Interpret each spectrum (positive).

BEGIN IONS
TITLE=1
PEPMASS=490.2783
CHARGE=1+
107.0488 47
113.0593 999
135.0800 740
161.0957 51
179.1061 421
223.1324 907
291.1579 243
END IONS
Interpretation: C27H40NO7+; most likely C27H36O7 as [M+NH4]+. No structure assigned. Class: Benzene and substituted derivatives. (p = 0.96). Eluted at 294 s.
Assigned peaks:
  107.0488: C7H7O+
  113.0593: C6H9O2+
  135.0800: C9H11O+
  161.0957: C11H13O+
  179.1061: C11H15O2+
  223.1324: C13H19O3+
  291.1579: C17H23O4+

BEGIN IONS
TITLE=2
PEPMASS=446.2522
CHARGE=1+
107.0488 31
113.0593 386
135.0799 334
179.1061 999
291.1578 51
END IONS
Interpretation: Composition C25H36NO6+; not identified further. (p = 1.00). Eluted at 295 s.
Assigned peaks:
  113.0593: C6H9O2+
  135.0799: C9H11O+
  179.1061: C11H15O2+
  291.1578: C17H23O4+

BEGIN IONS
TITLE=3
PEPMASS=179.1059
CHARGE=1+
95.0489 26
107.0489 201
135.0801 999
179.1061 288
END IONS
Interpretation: Composition C11H15O2+; not identified further. May be an in-source fragment. (p = 0.99). Eluted at 296 s.
Assigned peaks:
  107.0489: C7H7O+ loss of C4H8O
  135.0801: C9H11O+ loss of C2H4O
  179.1061: C11H15O2+ precursor

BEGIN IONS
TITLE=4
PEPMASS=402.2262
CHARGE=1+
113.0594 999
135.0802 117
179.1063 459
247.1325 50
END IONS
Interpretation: C23H32NO5+; most likely C23H28O5 as [M+NH4]+. No structure assigned. (p = 0.99). Eluted at 300 s.
Assigned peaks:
  113.0594: C6H9O2+
  135.0802: C9H11O+
  179.1063: C11H15O2+
  247.1325: C15H19O3+
Ranked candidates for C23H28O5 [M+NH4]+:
  C=C(C)C(=O)OCCOc1ccc(C(C)(C)c2ccc(OCCO)cc2)cc1 (in silico) 0.20
  something else 0.80

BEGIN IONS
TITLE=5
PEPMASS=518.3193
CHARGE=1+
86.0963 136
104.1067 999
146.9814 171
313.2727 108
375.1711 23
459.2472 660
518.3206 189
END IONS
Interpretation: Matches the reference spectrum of LPC 16:0: C24H50NO7P, ion [M+Na]+. Eluted at 302 s.
Assigned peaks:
  86.0963: C5H12N+
  104.1067: C5H14NO+
  146.9814: C2H5NaO4P+
  313.2727: C19H37O3+
  459.2472: C21H41NaO7P+ loss of C3H9N
  518.3206: C24H50NNaO7P+ precursor

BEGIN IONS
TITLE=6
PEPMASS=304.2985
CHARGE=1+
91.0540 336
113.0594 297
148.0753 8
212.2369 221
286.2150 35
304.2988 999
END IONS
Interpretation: [M]+ of C21H38N: Benzododecinium, CCCCCCCCCCCC[N+](C)(C)Cc1ccccc1, or an isomer much like it. (p = 0.97). Eluted at 302 s.
Assigned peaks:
  91.0540: C7H7+
  212.2369: C14H30N+ loss of C7H8
  304.2988: C21H38N+ precursor
Ranked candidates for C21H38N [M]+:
  Benzododecinium, CCCCCCCCCCCC[N+](C)(C)Cc1ccccc1 0.97
  something else 0.03

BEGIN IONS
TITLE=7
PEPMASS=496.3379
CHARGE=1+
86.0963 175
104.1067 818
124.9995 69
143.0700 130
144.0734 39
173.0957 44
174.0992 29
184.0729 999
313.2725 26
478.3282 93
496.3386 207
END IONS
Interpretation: Lipid: LPC 16:0 (C24H50NO7P, [M+H]+). The spectrum gives chain length, not branching or attachment site. Eluted at 302 s.
Assigned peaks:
  86.0963: C5H12N+
  104.1067: C5H14NO+
  124.9995: C2H6O4P+
  143.0700: C7H11O3+
  173.0957: C12H13O+
  184.0729: C5H15NO4P+
  478.3282: C24H49NO6P+ loss of H2O
  496.3386: C24H51NO7P+ precursor

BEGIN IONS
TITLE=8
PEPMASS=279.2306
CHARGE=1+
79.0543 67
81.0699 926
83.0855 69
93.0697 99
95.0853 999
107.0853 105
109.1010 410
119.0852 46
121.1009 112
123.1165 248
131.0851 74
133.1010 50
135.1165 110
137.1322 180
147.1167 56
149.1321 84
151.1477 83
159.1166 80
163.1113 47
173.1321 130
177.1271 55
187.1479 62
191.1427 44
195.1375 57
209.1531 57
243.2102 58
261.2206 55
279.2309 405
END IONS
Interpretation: Lipid FA 18:3 (C18H30O2, [M+H]+), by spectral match. Double-bond position and branching are not determined. Eluted at 307 s.
Assigned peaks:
  79.0543: C6H7+
  81.0699: C6H9+
  83.0855: C6H11+
  93.0697: C7H9+
  95.0853: C7H11+
  107.0853: C8H11+
  109.1010: C8H13+
  119.0852: C9H11+
  121.1009: C9H13+
  123.1165: C9H15+
  131.0851: C10H11+
  133.1010: C10H13+
  135.1165: C10H15+
  137.1322: C10H17+
  147.1167: C11H15+
  149.1321: C11H17+
  151.1477: C11H19+
  163.1113: C11H15O+
  177.1271: C12H17O+
  191.1427: C13H19O+ loss of C5H12O
  195.1375: C12H19O2+ loss of C6H12
  209.1531: C13H21O2+ loss of C5H10
  243.2102: C18H27+ loss of 2 H2O
  261.2206: C18H29O+ loss of H2O
  279.2309: C18H31O2+ precursor

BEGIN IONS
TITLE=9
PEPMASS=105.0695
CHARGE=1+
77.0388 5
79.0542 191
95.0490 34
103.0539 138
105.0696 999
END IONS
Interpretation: Composition C8H9+; not identified further. (p = 1.00). Eluted at 307 s.
Assigned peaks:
  79.0542: C6H7+ loss of C2H2
  105.0696: C8H9+ precursor

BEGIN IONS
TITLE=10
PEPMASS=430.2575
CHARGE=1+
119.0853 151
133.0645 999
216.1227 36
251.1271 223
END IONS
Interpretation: Ion formula probably C25H36NO5+. (p = 0.66). Eluted at 309 s.
Assigned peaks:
  119.0853: C9H11+
  133.0645: C9H9O+
  251.1271: C14H19O4+

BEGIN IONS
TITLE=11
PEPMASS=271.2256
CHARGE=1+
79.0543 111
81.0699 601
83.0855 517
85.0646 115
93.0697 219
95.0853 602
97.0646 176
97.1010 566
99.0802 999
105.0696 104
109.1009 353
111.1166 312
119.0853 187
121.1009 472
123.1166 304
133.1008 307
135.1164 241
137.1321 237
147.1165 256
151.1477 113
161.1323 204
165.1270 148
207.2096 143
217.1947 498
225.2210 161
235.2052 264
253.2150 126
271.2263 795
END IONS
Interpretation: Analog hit: 12-Hydroxy lauric acid | O=C(O)CCCCCCCCCCCO | [M+H]+ | delta +54.0470 | +C4H6. Formula C16H30O3, [M+H]+. The scaffold is a hypothesis. Eluted at 310 s.
Assigned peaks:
  79.0543: C6H7+
  81.0699: C6H9+
  83.0855: C6H11+
  85.0646: C5H9O+
  93.0697: C7H9+
  95.0853: C7H11+
  97.0646: C6H9O+
  97.1010: C7H13+
  99.0802: C6H11O+
  109.1009: C8H13+
  111.1166: C8H15+
  121.1009: C9H13+
  123.1166: C9H15+
  133.1008: C10H13+
  135.1164: C10H15+
  137.1321: C10H17+
  147.1165: C11H15+
  151.1477: C11H19+
  217.1947: C16H25+ loss of 3 H2O
  235.2052: C16H27O+ loss of 2 H2O
  253.2150: C16H29O2+ loss of H2O
  271.2263: C16H31O3+ precursor

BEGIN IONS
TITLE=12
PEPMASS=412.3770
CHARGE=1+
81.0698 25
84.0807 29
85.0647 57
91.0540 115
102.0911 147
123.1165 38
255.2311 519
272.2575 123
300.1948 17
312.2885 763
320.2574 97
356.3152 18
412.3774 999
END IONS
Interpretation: C25H50NO3+; most likely C25H49NO3 as [M+H]+. No structure assigned. Class: Fatty Acyls. (p = 0.90). Eluted at 310 s.
Assigned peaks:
  85.0647: C5H9O+
  91.0540: C7H7+
  102.0911: C5H12NO+
  123.1165: C9H15+
  255.2311: C16H31O2+
  272.2575: C16H34NO2+
  312.2885: C19H38NO2+
  412.3774: C25H50NO3+ precursor
Ranked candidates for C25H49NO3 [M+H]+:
  CCCCCCCCCCCCCC(=O)OCCN1C(C)(C)CC(O)CC1(C)C (in silico) 0.18
  something else 0.82

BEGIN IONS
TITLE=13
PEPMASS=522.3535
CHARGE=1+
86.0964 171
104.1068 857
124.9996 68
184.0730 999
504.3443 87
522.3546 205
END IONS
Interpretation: Lipid: LPC 18:1 (C26H52NO7P, [M+H]+). Double-bond position and branching are not determined. Eluted at 311 s.
Assigned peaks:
  86.0964: C5H12N+
  104.1068: C5H14NO+
  124.9996: C2H6O4P+
  184.0730: C5H15NO4P+
  504.3443: C26H51NO6P+ loss of H2O
  522.3546: C26H53NO7P+ precursor

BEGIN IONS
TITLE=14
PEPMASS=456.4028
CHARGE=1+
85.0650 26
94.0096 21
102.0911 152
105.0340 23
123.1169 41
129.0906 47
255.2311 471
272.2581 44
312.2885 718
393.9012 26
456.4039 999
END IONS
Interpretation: Composition C27H54NO4+; not identified further. (p = 0.99). Eluted at 312 s.
Assigned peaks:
  102.0911: C5H12NO+
  123.1169: C9H15+
  129.0906: C7H13O2+
  255.2311: C16H31O2+
  272.2581: C16H34NO2+
  312.2885: C19H38NO2+
  456.4039: C27H54NO4+ precursor

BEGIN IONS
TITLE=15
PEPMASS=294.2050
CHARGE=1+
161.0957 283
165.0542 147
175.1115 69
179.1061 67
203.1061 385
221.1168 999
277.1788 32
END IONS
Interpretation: Composition C17H28NO3+; not identified further. (p = 1.00). Eluted at 313 s.
Assigned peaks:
  161.0957: C11H13O+
  165.0542: C9H9O3+
  175.1115: C12H15O+
  179.1061: C11H15O2+
  221.1168: C13H17O3+ loss of C4H11N

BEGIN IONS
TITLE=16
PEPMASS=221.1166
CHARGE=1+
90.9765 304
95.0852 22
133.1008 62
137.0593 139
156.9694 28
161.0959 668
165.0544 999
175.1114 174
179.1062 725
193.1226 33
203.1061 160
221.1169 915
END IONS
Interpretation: Composition C13H17O3+; not identified further. (p = 0.99). Eluted at 313 s.
Assigned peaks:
  133.1008: C10H13+ loss of C3H4O3
  137.0593: C8H9O2+ loss of C5H8O
  161.0959: C11H13O+ loss of C2H4O2
  165.0544: C9H9O3+ loss of C4H8
  175.1114: C12H15O+ loss of CH2O2
  179.1062: C11H15O2+ loss of C2H2O
  203.1061: C13H15O2+ loss of H2O
  221.1169: C13H17O3+ precursor

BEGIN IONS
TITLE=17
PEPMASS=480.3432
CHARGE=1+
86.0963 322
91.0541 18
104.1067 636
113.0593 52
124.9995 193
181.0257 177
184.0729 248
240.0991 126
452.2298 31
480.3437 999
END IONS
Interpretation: C24H51NO6P+; most likely C24H50NO6P as [M+H]+. No structure assigned. Class: Glycerophospholipids. (p = 0.97). Eluted at 313 s.
Assigned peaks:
  86.0963: C5H12N+
  104.1067: C5H14NO+
  113.0593: C6H9O2+
  124.9995: C2H6O4P+
  181.0257: C5H10O5P+
  184.0729: C5H15NO4P+
  240.0991: C8H19NO5P+
  480.3437: C24H51NO6P+ precursor

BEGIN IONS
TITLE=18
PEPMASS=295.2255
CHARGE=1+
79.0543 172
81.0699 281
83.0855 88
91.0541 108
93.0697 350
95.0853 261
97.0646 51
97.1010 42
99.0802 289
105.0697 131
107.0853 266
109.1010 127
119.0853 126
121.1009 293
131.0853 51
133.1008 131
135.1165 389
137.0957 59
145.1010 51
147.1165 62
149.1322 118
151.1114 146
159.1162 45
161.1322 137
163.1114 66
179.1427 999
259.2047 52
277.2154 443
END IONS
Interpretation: FA 18:3;O, C18H30O3, [M+H]+ (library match). Eluted at 315 s.
Assigned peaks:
  79.0543: C6H7+
  81.0699: C6H9+
  83.0855: C6H11+
  91.0541: C7H7+
  93.0697: C7H9+
  95.0853: C7H11+
  97.0646: C6H9O+
  97.1010: C7H13+
  99.0802: C6H11O+
  105.0697: C8H9+
  107.0853: C8H11+
  109.1010: C8H13+
  119.0853: C9H11+
  121.1009: C9H13+
  131.0853: C10H11+
  133.1008: C10H13+
  135.1165: C10H15+
  137.0957: C9H13O+
  145.1010: C11H13+
  147.1165: C11H15+
  149.1322: C11H17+
  151.1114: C10H15O+
  159.1162: C12H15+
  161.1322: C12H17+
  163.1114: C11H15O+
  179.1427: C12H19O+
  259.2047: C18H27O+ loss of 2 H2O
  277.2154: C18H29O2+ loss of H2O

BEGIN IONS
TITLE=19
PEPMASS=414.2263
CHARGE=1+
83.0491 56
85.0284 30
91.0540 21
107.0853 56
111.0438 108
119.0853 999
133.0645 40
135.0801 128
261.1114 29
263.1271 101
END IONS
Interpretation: Composition C24H32NO5+; not identified further. (p = 0.96). Eluted at 316 s.
Assigned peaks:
  83.0491: C5H7O+
  107.0853: C8H11+
  111.0438: C6H7O2+
  119.0853: C9H11+
  133.0645: C9H9O+
  135.0801: C9H11O+
  263.1271: C15H19O4+

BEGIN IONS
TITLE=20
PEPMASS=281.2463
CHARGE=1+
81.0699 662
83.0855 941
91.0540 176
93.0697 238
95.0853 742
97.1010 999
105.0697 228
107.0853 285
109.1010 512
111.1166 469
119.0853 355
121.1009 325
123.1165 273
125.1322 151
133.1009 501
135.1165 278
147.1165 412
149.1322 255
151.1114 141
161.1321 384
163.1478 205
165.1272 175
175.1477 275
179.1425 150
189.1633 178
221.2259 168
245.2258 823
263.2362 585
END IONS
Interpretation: C18H33O2+; most likely C18H32O2 as [M+H]+. No structure assigned. (p = 0.82). Eluted at 316 s.
Assigned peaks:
  81.0699: C6H9+
  83.0855: C6H11+
  91.0540: C7H7+
  93.0697: C7H9+
  95.0853: C7H11+
  97.1010: C7H13+
  105.0697: C8H9+
  107.0853: C8H11+
  109.1010: C8H13+
  111.1166: C8H15+
  119.0853: C9H11+
  121.1009: C9H13+
  123.1165: C9H15+
  125.1322: C9H17+
  133.1009: C10H13+
  135.1165: C10H15+
  147.1165: C11H15+
  149.1322: C11H17+
  151.1114: C10H15O+
  163.1478: C12H19+
  165.1272: C11H17O+
  179.1425: C12H19O+
  221.2259: C16H29+ loss of C2H4O2
  245.2258: C18H29+ loss of 2 H2O
  263.2362: C18H31O+ loss of H2O

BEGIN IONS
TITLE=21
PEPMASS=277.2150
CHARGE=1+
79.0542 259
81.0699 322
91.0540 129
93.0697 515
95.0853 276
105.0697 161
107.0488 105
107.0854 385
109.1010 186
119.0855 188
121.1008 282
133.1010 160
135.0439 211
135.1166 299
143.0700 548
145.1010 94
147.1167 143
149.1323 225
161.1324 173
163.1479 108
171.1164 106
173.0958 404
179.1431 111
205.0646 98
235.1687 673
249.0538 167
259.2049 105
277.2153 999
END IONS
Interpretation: Composition C18H29O2+; not identified further. (p = 1.00). Eluted at 317 s.
Assigned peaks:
  79.0542: C6H7+
  81.0699: C6H9+
  91.0540: C7H7+
  93.0697: C7H9+
  95.0853: C7H11+
  105.0697: C8H9+
  107.0488: C7H7O+
  107.0854: C8H11+
  109.1010: C8H13+
  119.0855: C9H11+
  121.1008: C9H13+
  133.1010: C10H13+
  135.0439: C8H7O2+
  135.1166: C10H15+
  145.1010: C11H13+
  147.1167: C11H15+
  149.1323: C11H17+
  161.1324: C12H17+
  163.1479: C12H19+
  179.1431: C12H19O+ loss of C6H10O
  235.1687: C15H23O2+ loss of C3H6
  259.2049: C18H27O+ loss of H2O
  277.2153: C18H29O2+ precursor

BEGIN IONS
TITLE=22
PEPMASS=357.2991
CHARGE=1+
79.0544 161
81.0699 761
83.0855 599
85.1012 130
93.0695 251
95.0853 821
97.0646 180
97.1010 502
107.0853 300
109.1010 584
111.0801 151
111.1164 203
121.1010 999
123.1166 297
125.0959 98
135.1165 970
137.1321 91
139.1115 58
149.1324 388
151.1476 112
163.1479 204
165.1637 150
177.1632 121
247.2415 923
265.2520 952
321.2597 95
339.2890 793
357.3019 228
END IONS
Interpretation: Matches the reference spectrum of MG 18:1: C21H40O4, ion [M+H]+. Double-bond position and branching are not determined. Eluted at 317 s.
Assigned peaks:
  81.0699: C6H9+
  83.0855: C6H11+
  85.1012: C6H13+
  93.0695: C7H9+
  95.0853: C7H11+
  97.0646: C6H9O+
  97.1010: C7H13+
  107.0853: C8H11+
  109.1010: C8H13+
  111.0801: C7H11O+
  111.1164: C8H15+
  121.1010: C9H13+
  123.1166: C9H15+
  125.0959: C8H13O+
  135.1165: C10H15+
  137.1321: C10H17+
  139.1115: C9H15O+
  149.1324: C11H17+
  151.1476: C11H19+
  163.1479: C12H19+
  165.1637: C12H21+
  177.1632: C13H21+
  247.2415: C18H31+
  265.2520: C18H33O+ loss of C3H8O3
  339.2890: C21H39O3+ loss of H2O
  357.3019: C21H41O4+ precursor

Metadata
Sample origin: Homo sapiens
Instrument: Q Exactive
Preparation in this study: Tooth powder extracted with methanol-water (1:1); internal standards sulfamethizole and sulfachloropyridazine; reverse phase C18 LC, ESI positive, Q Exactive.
Clinical group: no disease reported
Extract: methanol-water (1:1)
Method: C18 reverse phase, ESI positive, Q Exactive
Material: tooth powder
Title: phase2 1000 teeth
